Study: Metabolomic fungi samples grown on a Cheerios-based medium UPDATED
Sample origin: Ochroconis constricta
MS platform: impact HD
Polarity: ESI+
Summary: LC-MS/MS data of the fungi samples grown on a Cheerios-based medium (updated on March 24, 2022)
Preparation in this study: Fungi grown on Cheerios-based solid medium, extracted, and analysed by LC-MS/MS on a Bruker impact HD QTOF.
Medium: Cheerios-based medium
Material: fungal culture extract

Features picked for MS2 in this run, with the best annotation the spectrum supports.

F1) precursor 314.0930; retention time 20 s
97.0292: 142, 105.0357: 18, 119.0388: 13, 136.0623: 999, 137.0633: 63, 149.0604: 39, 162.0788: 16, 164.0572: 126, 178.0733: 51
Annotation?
[M+H]+ of 5'-Deoxy-5'-(methylsulfinyl)adenosine (C11H15N5O4S); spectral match. CS(=O)CC1OC(n2cnc3c(N)ncnc32)C(O)C1O. (Nucleosides, nucleotides, and analogues / 5'-deoxyribonucleosides).
Fragment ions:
  97.0292: C5H5O2+
  136.0623: C5H6N5+ protonated adenine
  162.0788: C7H8N5+ (C4H8O4S lost)
  164.0572: C6H6N5O+ (C5H10O3S lost)
  178.0733: C7H8N5O+ (C4H8O3S lost)

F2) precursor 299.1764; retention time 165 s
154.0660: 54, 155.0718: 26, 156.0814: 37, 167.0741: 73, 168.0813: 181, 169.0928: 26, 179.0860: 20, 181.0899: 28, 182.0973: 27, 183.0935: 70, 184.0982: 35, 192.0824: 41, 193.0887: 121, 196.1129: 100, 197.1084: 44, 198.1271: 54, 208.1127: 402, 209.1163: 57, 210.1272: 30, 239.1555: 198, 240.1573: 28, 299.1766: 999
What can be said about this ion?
[M+H]+ of Roquefortine A (C18H22N2O2); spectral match. CC(=O)OC1C(C)CN(C)C2Cc3c[nH]c4cccc(c34)C12 Stereochemistry is not determined.
Fragment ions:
  154.0660: C11H8N+ (C7H15NO2 lost)
  156.0814: C11H10N+ (C7H13NO2 lost)
  167.0741: C12H9N+•
  168.0813: C12H10N+ (C6H13NO2 lost)
  179.0860: C14H11+ (C4H12N2O2 lost)
  182.0973: C13H12N+ (C5H11NO2 lost)
  183.0935: C12H11N2+ (C6H12O2 lost)
  193.0887: C14H11N+•
  196.1129: C14H14N+ (C4H9NO2 lost)
  197.1084: C13H13N2+ (C5H10O2 lost)
  208.1127: C15H14N+ (C3H9NO2 lost)
  239.1555: C16H19N2+ (piece *C1C(C)CN(C)C2Cc3c[nH]c4cccc(c34)C12)
  299.1766: C18H23N2O2+ (precursor)

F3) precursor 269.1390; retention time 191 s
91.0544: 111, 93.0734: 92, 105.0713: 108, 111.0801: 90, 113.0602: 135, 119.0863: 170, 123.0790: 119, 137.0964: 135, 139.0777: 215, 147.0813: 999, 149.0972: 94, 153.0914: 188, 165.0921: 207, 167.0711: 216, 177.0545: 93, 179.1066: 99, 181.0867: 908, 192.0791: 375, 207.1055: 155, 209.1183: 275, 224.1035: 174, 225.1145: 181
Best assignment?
Ion C14H21O5+, likely [M+H]+ of C14H20O5; structure open.
Structure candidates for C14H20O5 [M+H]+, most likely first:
  COc1cc(C(C)=CC(C)(O)C(C)O)oc(=O)c1C 0.12
  Chenopodolan A, COC1=C(C)OC2OC(C)=CC(C(C)(O)C(C)O)=C12 0.08
  COc1c(C)c(C=CC(C)(O)C(C)O)oc(=O)c1C (in silico) 0.05
  none of these 0.75
Fragment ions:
  91.0544: C7H7+ (C7H14O5 lost)
  105.0713: C8H9+ (C6H12O5 lost)
  111.0801: C7H11O+ (C7H10O4 lost)
  113.0602: C6H9O2+ (C8H12O3 lost)
  119.0863: C9H11+ (C5H10O5 lost)
  137.0964: C9H13O+ (C5H8O4 lost)
  147.0813: C10H11O+ (C4H10O4 lost)
  149.0972: C10H13O+ (C4H8O4 lost)
  153.0914: C9H13O2+ (C5H8O3 lost)
  165.0921: C10H13O2+ (C4H8O3 lost)
  167.0711: C9H11O3+ (C5H10O2 lost)
  181.0867: C10H13O3+ (C4H8O2 lost)
  192.0791: C11H12O3+•
  209.1183: C12H17O3+ (C2H4O2 lost)

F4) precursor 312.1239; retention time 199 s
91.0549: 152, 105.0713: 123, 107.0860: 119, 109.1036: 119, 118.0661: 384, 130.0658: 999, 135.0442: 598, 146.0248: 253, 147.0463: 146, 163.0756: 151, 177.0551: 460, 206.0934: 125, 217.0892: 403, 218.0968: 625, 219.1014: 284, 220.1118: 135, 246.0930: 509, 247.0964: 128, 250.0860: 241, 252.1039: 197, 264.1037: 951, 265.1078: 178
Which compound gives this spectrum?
Ion formula probably C18H18NO4+.
Fragment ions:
  91.0549: C7H7+
  105.0713: C8H9+
  107.0860: C8H11+
  118.0661: C8H8N+ (C10H10O4 lost)
  130.0658: C9H8N+ (C9H10O4 lost)
  135.0442: C8H7O2+ (C10H11NO2 lost)
  163.0756: C10H11O2+ (C8H7NO2 lost)
  177.0551: C10H9O3+ (C8H9NO lost)
  217.0892: C16H11N+•
  218.0968: C16H12N+ (C2H6O4 lost)
  246.0930: C17H12NO+ (CH6O3 lost)
  252.1039: C16H14NO2+ (C2H4O2 lost)
  264.1037: C17H14NO2+ (CH4O2 lost)

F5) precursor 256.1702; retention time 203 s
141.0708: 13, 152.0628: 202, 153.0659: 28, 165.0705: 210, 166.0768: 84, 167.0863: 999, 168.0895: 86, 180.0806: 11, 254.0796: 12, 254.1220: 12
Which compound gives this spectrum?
The ion is C17H22NO+. Likely class: Benzene and substituted derivatives.
Fragment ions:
  152.0628: C12H8+•
  167.0863: C13H11+ (C4H11NO lost)

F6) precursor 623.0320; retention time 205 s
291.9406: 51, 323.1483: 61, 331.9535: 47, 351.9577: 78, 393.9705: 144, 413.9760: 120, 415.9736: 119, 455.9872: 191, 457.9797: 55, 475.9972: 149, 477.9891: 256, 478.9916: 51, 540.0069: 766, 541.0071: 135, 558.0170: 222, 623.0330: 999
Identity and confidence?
No annotation.

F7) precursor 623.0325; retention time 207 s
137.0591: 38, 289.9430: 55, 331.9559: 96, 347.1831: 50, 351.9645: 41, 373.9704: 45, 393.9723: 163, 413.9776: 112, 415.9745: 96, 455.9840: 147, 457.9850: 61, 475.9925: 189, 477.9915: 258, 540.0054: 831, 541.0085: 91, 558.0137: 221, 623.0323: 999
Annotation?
Not annotated.

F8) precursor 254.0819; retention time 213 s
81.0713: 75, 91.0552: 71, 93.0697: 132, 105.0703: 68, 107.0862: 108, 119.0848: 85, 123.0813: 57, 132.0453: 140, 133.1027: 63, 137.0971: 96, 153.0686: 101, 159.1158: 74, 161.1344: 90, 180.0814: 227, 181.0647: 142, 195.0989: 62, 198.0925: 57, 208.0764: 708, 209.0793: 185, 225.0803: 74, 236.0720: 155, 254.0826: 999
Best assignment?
The ion is C15H12NO3+.
Fragment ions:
  91.0552: C7H7+ (C8H5NO3 lost)
  132.0453: C8H6NO+ (C7H6O2 lost)
  180.0814: C13H10N+ (C2H2O3 lost)
  198.0925: C13H12NO+ (C2O2 lost)
  208.0764: C14H10NO+ (CH2O2 lost)
  225.0803: C14H11NO2+•
  236.0720: C15H10NO2+ (H2O lost)
  254.0826: C15H12NO3+ (precursor)

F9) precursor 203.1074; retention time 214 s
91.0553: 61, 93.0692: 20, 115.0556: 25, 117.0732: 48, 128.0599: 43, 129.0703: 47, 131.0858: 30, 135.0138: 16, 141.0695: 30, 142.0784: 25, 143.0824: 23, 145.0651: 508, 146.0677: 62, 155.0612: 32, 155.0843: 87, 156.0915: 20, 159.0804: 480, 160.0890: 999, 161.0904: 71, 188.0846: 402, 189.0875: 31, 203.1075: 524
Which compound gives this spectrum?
The ion is C13H15O2+.
Structure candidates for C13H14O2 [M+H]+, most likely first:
  2,3,5,7-tetramethylchromen-4-one, Cc1cc(C)c2c(=O)c(C)c(C)oc2c1 0.15
  2,3,6,7-tetramethylchromen-4-one, Cc1cc2oc(C)c(C)c(=O)c2cc1C 0.09
  none of these 0.76
Fragment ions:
  91.0553: C7H7+ (C6H8O2 lost)
  129.0703: C10H9+ (C3H6O2 lost)
  145.0651: C10H9O+ (C3H6O lost)
  159.0804: C11H11O+ (C2H4O lost)
  160.0890: C11H12O+•
  188.0846: C12H12O2+•
  203.1075: C13H15O2+ (precursor)

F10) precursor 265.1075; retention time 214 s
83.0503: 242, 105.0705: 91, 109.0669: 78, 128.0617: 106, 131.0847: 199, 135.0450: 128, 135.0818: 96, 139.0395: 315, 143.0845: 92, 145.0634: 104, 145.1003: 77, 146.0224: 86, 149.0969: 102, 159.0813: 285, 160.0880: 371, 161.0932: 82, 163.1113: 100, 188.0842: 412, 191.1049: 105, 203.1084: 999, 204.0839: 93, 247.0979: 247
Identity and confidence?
Ion C14H17O5+, likely [M+H]+ of C14H16O5; structure open.
Structure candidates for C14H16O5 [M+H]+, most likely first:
  Infectopyrone, COc1cc(C(C)=CC(C)=CC(=O)O)oc(=O)c1C 0.19
  none of these 0.81
Fragment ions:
  83.0503: C5H7O+ (C9H10O4 lost)
  105.0705: C8H9+ (C6H8O5 lost)
  135.0450: C8H7O2+ (C6H10O3 lost)
  135.0818: C9H11O+ (C5H6O4 lost)
  139.0395: C7H7O3+ (C7H10O2 lost)
  149.0969: C10H13O+ (C4H4O4 lost)
  159.0813: C11H11O+ (C3H6O4 lost)
  188.0842: C12H12O2+•
  203.1084: C13H15O2+ (CH2O3 lost)
  247.0979: C14H15O4+ (H2O lost)

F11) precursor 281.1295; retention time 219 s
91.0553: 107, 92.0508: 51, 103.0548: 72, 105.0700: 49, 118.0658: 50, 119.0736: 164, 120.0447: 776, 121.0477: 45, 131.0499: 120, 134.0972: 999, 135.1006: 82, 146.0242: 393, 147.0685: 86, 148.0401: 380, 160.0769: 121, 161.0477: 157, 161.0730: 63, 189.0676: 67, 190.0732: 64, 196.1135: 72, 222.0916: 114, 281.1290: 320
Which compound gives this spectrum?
Level 2: cyclopeptine | C17H16N2O2 | [M+H]+ | CN1C(=O)c2ccccc2NC(=O)C1Cc1ccccc1 Stereochemistry is not determined.
Fragment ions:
  91.0553: C7H7+ benzyl/tropylium
  92.0508: C6H6N+ (C11H11NO2 lost)
  103.0548: C8H7+ (C9H10N2O2 lost)
  105.0700: C8H9+ (C9H8N2O2 lost)
  118.0658: C8H8N+ (C9H9NO2 lost)
  119.0736: C8H9N+•
  120.0447: C7H6NO+ (C10H11NO lost)
  131.0499: C9H7O+ (C8H10N2O lost)
  134.0972: C9H12N+ (C8H5NO2 lost)
  148.0401: C8H6NO2+ (C9H11N lost)
  160.0769: C10H10NO+ (C7H7NO lost)
  161.0477: C9H7NO2+•
  189.0676: C10H9N2O2+ (piece *C1C(=O)Nc2ccccc2C(=O)N1C)
  196.1135: C14H14N+ (C3H3NO2 lost)
  281.1290: C17H17N2O2+ (precursor)

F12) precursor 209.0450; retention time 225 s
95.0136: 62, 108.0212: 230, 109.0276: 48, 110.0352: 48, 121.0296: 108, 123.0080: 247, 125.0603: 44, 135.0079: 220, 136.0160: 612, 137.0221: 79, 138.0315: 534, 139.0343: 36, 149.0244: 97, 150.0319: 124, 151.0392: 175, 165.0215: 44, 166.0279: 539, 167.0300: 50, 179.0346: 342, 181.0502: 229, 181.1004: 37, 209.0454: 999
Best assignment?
The ion is C10H9O5+.
Structure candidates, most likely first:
  5,6-dimethoxy-1-benzofuran-4,7-dione, COC1=C(OC)C(=O)c2occc2C1=O as [M+H]+ 0.10
  COC(=O)c1cc(O)cc(OC)c1C(=O)O as [M+H-H2O]+ (in silico) 0.09
  4,6-dimethoxy-1-benzofuran-2,3-dione, COc1cc(OC)c2c(c1)OC(=O)C2=O as [M+H]+ 0.06
  none of these 0.75
Fragment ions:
  95.0136: C5H3O2+ (C5H6O3 lost)
  108.0212: C6H4O2+•
  121.0296: C7H5O2+ (C3H4O3 lost)
  125.0603: C7H9O2+ (C3O3 lost)
  136.0160: C7H4O3+•
  138.0315: C7H6O3+•
  149.0244: C8H5O3+ (C2H4O2 lost)
  150.0319: C8H6O3+•
  151.0392: C8H7O3+ (C2H2O2 lost)
  166.0279: C8H6O4+•
  179.0346: C9H7O4+ (CH2O lost)
  181.0502: C9H9O4+ (CO lost)
  209.0454: C10H9O5+ (precursor)

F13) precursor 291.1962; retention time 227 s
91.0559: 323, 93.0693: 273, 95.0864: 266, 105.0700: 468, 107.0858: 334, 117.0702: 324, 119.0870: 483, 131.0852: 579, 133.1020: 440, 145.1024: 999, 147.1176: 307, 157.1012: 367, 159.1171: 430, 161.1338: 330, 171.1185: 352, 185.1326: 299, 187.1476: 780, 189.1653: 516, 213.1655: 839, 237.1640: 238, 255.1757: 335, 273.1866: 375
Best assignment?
The ion is C18H27O3+.
Structure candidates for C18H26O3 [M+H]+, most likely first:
  CC1C=CC2CCCCC2C1C=CC1CC(O)CC(=O)O1 (in silico) 0.13
  none of these 0.87
Fragment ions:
  95.0864: C7H11+ (C11H16O3 lost)
  105.0700: C8H9+ (C10H18O3 lost)
  107.0858: C8H11+ (C10H16O3 lost)
  117.0702: C9H9+ (C9H18O3 lost)
  119.0870: C9H11+ (C9H16O3 lost)
  133.1020: C10H13+ (C8H14O3 lost)
  145.1024: C11H13+ (C7H14O3 lost)
  147.1176: C11H15+ (C7H12O3 lost)
  157.1012: C12H13+ (C6H14O3 lost)
  159.1171: C12H15+ (C6H12O3 lost)
  161.1338: C12H17+ (C6H10O3 lost)
  171.1185: C13H15+ (C5H12O3 lost)
  185.1326: C14H17+ (C4H10O3 lost)
  189.1653: C14H21+ (C4H6O3 lost)
  213.1655: C16H21+ (C2H6O3 lost)
  255.1757: C18H23O+ (2 H2O lost)
  273.1866: C18H25O2+ (H2O lost)

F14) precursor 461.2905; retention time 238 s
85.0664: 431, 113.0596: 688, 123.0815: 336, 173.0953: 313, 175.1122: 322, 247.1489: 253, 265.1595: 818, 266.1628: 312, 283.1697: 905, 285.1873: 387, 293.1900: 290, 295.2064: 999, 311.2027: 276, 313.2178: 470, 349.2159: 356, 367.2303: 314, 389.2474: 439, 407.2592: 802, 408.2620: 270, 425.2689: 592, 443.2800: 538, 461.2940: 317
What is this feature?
The ion is C27H41O6+.
Fragment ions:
  113.0596: C6H9O2+
  123.0815: C8H11O+
  175.1122: C12H15O+
  247.1489: C19H19+
  283.1697: C19H23O2+ (C8H18O4 lost)
  285.1873: C19H25O2+ (C8H16O4 lost)
  295.2064: C21H27O+ (C6H14O5 lost)
  311.2027: C21H27O2+ (C6H14O4 lost)
  313.2178: C21H29O2+ (C6H12O4 lost)
  367.2303: C24H31O3+ (C3H10O3 lost)
  407.2592: C27H35O3+ (3 H2O lost)
  443.2800: C27H39O5+ (H2O lost)
  461.2940: C27H41O6+ (precursor)

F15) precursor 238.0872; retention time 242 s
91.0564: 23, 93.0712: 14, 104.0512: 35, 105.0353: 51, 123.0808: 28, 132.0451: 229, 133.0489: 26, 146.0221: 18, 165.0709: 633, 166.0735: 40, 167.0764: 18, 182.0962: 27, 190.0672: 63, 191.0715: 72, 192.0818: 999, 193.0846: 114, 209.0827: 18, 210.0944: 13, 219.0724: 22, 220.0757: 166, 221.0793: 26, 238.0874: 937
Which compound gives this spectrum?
Ion formula probably C15H12NO2+. This ion alone may not settle the call.
Fragment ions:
  132.0451: C8H6NO+ (C7H6O lost)
  165.0709: C13H9+ (C2H3NO2 lost)
  190.0672: C14H8N+ (CH4O2 lost)
  192.0818: C14H10N+ (CH2O2 lost)
  238.0874: C15H12NO2+ (precursor)

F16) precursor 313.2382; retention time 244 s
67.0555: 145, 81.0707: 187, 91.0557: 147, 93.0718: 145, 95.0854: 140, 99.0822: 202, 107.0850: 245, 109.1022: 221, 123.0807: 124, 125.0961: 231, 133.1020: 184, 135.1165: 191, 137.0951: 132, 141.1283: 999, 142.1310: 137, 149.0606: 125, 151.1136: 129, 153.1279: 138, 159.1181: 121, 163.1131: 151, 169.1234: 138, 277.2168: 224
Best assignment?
The ion is C18H33O4+.
Fragment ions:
  67.0555: C5H7+
  81.0707: C6H9+
  91.0557: C7H7+
  95.0854: C7H11+
  109.1022: C8H13+
  123.0807: C8H11O+ (C10H22O3 lost)
  125.0961: C8H13O+ (C10H20O3 lost)
  133.1020: C10H13+ (C8H20O4 lost)
  141.1283: C9H17O+ (C9H16O3 lost)
  149.0606: C9H9O2+ (C9H24O2 lost)
  153.1279: C10H17O+ (C8H16O3 lost)
  159.1181: C12H15+ (C6H18O4 lost)
  163.1131: C11H15O+ (C7H18O3 lost)
  169.1234: C10H17O2+ (C8H16O2 lost)
  277.2168: C18H29O2+ (2 H2O lost)

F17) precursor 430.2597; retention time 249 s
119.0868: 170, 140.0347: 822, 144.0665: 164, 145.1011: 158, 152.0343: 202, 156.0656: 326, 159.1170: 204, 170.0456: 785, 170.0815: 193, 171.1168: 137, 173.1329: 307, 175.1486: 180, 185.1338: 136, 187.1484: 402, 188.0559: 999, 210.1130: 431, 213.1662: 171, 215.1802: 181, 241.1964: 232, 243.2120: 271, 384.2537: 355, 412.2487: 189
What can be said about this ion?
Ion C25H36NO5+, likely [M+H]+ of C25H35NO5; structure open.
Structure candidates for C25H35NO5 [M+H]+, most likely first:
  CC1=CC2CC(C)CCC2C2(C)C(=C3C(=O)C(CO)N(C)C3=O)OC(C=CC(C)O)C12 0.14
  none of these 0.86
Fragment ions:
  119.0868: C9H11+
  140.0347: C6H6NO3+
  144.0665: C6H10NO3+
  145.1011: C11H13+
  152.0343: C7H6NO3+
  156.0656: C7H10NO3+
  159.1170: C12H15+
  170.0456: C7H8NO4+
  170.0815: C8H12NO3+
  171.1168: C13H15+
  173.1329: C13H17+
  175.1486: C13H19+
  185.1338: C14H17+
  187.1484: C14H19+
  188.0559: C7H10NO5+
  210.1130: C11H16NO3+
  215.1802: C16H23+
  241.1964: C18H25+ (C7H11NO5 lost)
  243.2120: C18H27+ (C7H9NO5 lost)

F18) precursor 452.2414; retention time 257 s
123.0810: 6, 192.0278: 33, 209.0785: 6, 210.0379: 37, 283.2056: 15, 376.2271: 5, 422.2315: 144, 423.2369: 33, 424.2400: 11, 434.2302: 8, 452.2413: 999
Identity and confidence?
Ion C25H35NNaO5+, likely [M+Na]+ of C25H35NO5; structure open.
Fragment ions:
  123.0810: C8H11O+
  192.0278: C7H7NNaO4+
  210.0379: C7H9NNaO5+
  283.2056: C18H28NaO+ (C7H7NO4 lost)
  422.2315: C24H33NNaO4+ (CH2O lost)
  452.2413: C25H35NNaO5+ (precursor)

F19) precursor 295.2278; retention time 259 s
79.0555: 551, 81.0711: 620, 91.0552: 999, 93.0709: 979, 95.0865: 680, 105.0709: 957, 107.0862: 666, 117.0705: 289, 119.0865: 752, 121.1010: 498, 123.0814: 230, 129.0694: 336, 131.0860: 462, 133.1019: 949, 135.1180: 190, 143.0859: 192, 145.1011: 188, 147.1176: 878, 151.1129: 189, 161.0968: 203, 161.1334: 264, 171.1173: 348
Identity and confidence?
The ion is C18H31O3+.
Fragment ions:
  79.0555: C6H7+
  81.0711: C6H9+
  91.0552: C7H7+
  93.0709: C7H9+
  95.0865: C7H11+
  105.0709: C8H9+ (C10H22O3 lost)
  107.0862: C8H11+ (C10H20O3 lost)
  117.0705: C9H9+ (C9H22O3 lost)
  119.0865: C9H11+ (C9H20O3 lost)
  121.1010: C9H13+ (C9H18O3 lost)
  123.0814: C8H11O+ (C10H20O2 lost)
  131.0860: C10H11+ (C8H20O3 lost)
  133.1019: C10H13+ (C8H18O3 lost)
  135.1180: C10H15+ (C8H16O3 lost)
  143.0859: C11H11+ (C7H20O3 lost)
  145.1011: C11H13+ (C7H18O3 lost)
  147.1176: C11H15+ (C7H16O3 lost)
  151.1129: C10H15O+ (C8H16O2 lost)
  161.0968: C11H13O+ (C7H18O2 lost)
  161.1334: C12H17+ (C6H14O3 lost)

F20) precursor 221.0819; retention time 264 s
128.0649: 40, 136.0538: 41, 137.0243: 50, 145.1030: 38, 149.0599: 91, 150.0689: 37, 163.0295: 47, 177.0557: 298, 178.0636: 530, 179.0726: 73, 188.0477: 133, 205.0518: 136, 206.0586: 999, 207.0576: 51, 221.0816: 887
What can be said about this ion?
Tentative: Eugenitin (C12H12O4, [M+H]+), COc1cc2oc(C)cc(=O)c2c(O)c1C, or a close isomer.
Fragment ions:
  149.0599: C9H9O2+ (C3H4O2 lost)
  177.0557: C10H9O3+ (C2H4O lost)
  178.0636: C10H10O3+•
  188.0477: C11H8O3+•
  206.0586: C11H10O4+•
  221.0816: C12H13O4+ (precursor)

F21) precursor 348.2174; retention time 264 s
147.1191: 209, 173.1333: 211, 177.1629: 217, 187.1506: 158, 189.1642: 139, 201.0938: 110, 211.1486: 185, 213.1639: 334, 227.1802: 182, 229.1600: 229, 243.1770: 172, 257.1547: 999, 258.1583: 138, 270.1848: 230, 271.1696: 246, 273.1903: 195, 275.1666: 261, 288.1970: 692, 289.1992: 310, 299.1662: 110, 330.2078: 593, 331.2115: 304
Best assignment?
The ion is C20H30NO4+.
Fragment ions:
  173.1333: C13H17+ (C7H13NO4 lost)
  189.1642: C14H21+ (C6H9NO4 lost)
  211.1486: C16H19+ (C4H11NO4 lost)
  227.1802: C17H23+ (C3H7NO4 lost)
  229.1600: C16H21O+ (C4H9NO3 lost)
  257.1547: C17H21O2+ (C3H9NO2 lost)
  275.1666: C17H23O3+ (C3H7NO lost)
  288.1970: C18H26NO2+ (C2H4O2 lost)
  299.1662: C19H23O3+ (CH7NO lost)
  330.2078: C20H28NO3+ (H2O lost)

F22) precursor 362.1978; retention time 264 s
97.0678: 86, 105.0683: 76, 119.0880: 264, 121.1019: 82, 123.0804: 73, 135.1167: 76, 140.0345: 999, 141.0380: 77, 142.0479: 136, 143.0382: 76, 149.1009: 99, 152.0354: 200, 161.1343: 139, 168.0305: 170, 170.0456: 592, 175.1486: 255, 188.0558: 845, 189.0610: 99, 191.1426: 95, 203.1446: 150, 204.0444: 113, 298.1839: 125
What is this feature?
The ion is C20H28NO5+.
Fragment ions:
  121.1019: C9H13+
  123.0804: C8H11O+
  135.1167: C10H15+
  140.0345: C6H6NO3+
  152.0354: C7H6NO3+
  161.1343: C12H17+
  168.0305: C7H6NO4+ (C13H22O lost)
  170.0456: C7H8NO4+ (C13H20O lost)
  175.1486: C13H19+ (C7H9NO5 lost)
  188.0558: C7H10NO5+ (C13H18 lost)
  203.1446: C14H19O+ (C6H9NO4 lost)

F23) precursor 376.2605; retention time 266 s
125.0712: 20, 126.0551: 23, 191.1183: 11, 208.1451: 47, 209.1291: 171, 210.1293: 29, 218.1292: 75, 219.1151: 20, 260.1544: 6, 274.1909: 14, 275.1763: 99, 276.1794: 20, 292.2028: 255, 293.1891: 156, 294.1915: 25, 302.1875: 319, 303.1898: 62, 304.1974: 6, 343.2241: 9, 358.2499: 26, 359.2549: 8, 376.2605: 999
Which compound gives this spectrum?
The ion is C21H34N3O3+. Likely class: Benzene and substituted derivatives.
Fragment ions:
  125.0712: C6H9N2O+
  126.0551: C6H8NO2+
  208.1451: C11H18N3O+ (C10H16O2 lost)
  209.1291: C11H17N2O2+ (C10H17NO lost)
  218.1292: C12H16N3O+ (C9H18O2 lost)
  275.1763: C16H23N2O2+ (C5H11NO lost)
  292.2028: C16H26N3O2+ (C5H8O lost)
  293.1891: C19H23N3+•
  302.1875: C17H24N3O2+ (C4H10O lost)
  358.2499: C21H32N3O2+ (H2O lost)
  376.2605: C21H34N3O3+ (precursor)

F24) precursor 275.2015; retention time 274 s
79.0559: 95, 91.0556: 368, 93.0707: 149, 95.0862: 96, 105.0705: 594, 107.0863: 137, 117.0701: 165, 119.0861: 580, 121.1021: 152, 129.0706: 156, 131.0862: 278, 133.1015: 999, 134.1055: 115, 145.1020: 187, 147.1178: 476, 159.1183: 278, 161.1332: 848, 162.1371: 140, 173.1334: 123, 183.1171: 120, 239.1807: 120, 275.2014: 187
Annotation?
The ion is C18H27O2+. Likely class: Fatty Acyls.
Fragment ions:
  91.0556: C7H7+ (C11H20O2 lost)
  93.0707: C7H9+ (C11H18O2 lost)
  95.0862: C7H11+ (C11H16O2 lost)
  105.0705: C8H9+ (C10H18O2 lost)
  107.0863: C8H11+ (C10H16O2 lost)
  117.0701: C9H9+ (C9H18O2 lost)
  119.0861: C9H11+ (C9H16O2 lost)
  121.1021: C9H13+ (C9H14O2 lost)
  129.0706: C10H9+ (C8H18O2 lost)
  131.0862: C10H11+ (C8H16O2 lost)
  133.1015: C10H13+ (C8H14O2 lost)
  145.1020: C11H13+ (C7H14O2 lost)
  147.1178: C11H15+ (C7H12O2 lost)
  159.1183: C12H15+ (C6H12O2 lost)
  161.1332: C12H17+ (C6H10O2 lost)
  173.1334: C13H17+ (C5H10O2 lost)
  239.1807: C18H23+ (2 H2O lost)
  275.2014: C18H27O2+ (precursor)

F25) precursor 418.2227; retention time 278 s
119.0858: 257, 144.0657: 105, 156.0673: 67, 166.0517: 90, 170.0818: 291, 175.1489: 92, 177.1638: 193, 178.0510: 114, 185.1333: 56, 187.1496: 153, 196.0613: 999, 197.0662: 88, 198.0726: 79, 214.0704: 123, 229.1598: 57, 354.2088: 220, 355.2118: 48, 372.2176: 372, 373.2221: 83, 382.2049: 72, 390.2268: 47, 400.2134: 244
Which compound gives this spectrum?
The ion is C23H32NO6+.
Fragment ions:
  119.0858: C9H11+
  144.0657: C6H10NO3+
  156.0673: C7H10NO3+
  166.0517: C8H8NO3+
  170.0818: C8H12NO3+
  175.1489: C13H19+
  177.1638: C13H21+
  178.0510: C9H8NO3+
  185.1333: C14H17+
  187.1496: C14H19+
  196.0613: C9H10NO4+
  229.1598: C16H21O+ (C7H11NO5 lost)
  354.2088: C22H28NO3+ (CH2O2 + H2O lost)
  372.2176: C22H30NO4+ (CH2O2 lost)
  382.2049: C23H28NO4+ (2 H2O lost)
  400.2134: C23H30NO5+ (H2O lost)
